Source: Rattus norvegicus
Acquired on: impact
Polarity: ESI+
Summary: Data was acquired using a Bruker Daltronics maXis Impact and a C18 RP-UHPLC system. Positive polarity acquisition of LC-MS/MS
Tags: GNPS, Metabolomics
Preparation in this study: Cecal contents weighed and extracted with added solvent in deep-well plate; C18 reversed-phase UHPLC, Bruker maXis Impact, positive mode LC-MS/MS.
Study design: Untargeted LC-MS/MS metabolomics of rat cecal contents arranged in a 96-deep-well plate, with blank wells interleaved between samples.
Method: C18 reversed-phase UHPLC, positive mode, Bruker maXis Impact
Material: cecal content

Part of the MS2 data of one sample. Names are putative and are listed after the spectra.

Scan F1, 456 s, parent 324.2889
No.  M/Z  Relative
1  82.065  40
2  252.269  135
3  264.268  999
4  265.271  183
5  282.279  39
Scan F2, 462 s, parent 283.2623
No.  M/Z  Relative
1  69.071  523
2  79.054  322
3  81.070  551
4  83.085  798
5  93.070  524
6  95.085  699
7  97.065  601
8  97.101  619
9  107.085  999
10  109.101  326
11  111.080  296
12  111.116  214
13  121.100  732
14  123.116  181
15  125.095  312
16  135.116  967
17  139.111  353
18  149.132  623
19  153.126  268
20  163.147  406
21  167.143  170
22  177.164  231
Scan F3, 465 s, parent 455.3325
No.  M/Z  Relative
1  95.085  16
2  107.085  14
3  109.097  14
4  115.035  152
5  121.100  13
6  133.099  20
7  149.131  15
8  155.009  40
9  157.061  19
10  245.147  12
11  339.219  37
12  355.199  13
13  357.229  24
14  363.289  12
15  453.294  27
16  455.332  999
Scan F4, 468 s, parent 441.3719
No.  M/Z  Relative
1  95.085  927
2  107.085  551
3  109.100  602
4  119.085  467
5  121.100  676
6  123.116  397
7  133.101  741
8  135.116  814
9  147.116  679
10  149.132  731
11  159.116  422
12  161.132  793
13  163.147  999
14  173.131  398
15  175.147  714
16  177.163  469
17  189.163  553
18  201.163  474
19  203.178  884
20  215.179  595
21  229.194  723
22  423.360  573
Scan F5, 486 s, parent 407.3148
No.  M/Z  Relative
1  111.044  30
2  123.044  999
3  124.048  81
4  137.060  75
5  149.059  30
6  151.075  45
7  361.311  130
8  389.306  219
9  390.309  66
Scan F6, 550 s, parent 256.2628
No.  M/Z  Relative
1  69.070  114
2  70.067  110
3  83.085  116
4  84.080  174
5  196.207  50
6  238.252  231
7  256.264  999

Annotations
F1 (324.2889): The ion is C20H38NO2+. Class: Sphingolipids.
Annotated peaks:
  264.268 C18H34N+ (C2H4O2 lost)
  252.269 C17H34N+ (C3H4O2 lost)
  82.065 C5H8N+
F2 (283.2623): The ion is C18H35O2+. Class: Fatty Acyls.
Annotated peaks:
  167.143 C11H19O+
  153.126 C10H17O+
  149.132 C11H17+
  139.111 C9H15O+
  135.116 C10H15+
  125.095 C8H13O+
  123.116 C9H15+
  121.100 C9H13+
  111.116 C8H15+
  111.080 C7H11O+
  109.101 C8H13+
  107.085 C8H11+
  97.101 C7H13+
  97.065 C6H9O+
  95.085 C7H11+
  93.070 C7H9+
  83.085 C6H11+
  81.070 C6H9+
  79.054 C6H7+
F3 (455.3325): C24H48NaO6+; most likely C24H48O6 as [M+Na]+. No structure assigned.
Annotated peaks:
  455.332 precursor
  363.289 C23H39O3+ (CH9NaO3 lost)
  121.100 C9H13+
  115.035 C3H8NaO3+
  107.085 C8H11+
  95.085 C7H11+
F4 (441.3719): The ion is C30H49O2+. Class: Prenol lipids.
Annotated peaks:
  423.360 C30H47O+ (H2O lost)
  229.194 C17H25+
  215.179 C16H23+
  203.178 C15H23+
  201.163 C15H21+
  189.163 C14H21+
  177.163 C13H21+
  175.147 C13H19+
  173.131 C13H17+
  163.147 C12H19+
  161.132 C12H17+
  159.116 C12H15+
  149.132 C11H17+
  147.116 C11H15+
  135.116 C10H15+
  133.101 C10H13+
  123.116 C9H15+
  121.100 C9H13+
  119.085 C9H11+
  109.100 C8H13+
  107.085 C8H11+
  95.085 C7H11+
F5 (407.3148): C25H43O4+; most likely C25H42O4 as [M+H]+. No structure assigned.
Annotated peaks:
  389.306 C25H41O3+ (H2O lost)
  361.311 C24H41O2+ (CH2O2 lost)
  151.075 C9H11O2+
  137.060 C8H9O2+
  123.044 C7H7O2+
F6 (256.2628): C16H34NO+; most likely C16H33NO as [M+H]+. No structure assigned.
Annotated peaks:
  256.264 precursor
  238.252 C16H32N+ (H2O lost)
  84.080 C5H10N+
  83.085 C6H11+
  69.070 C5H9+
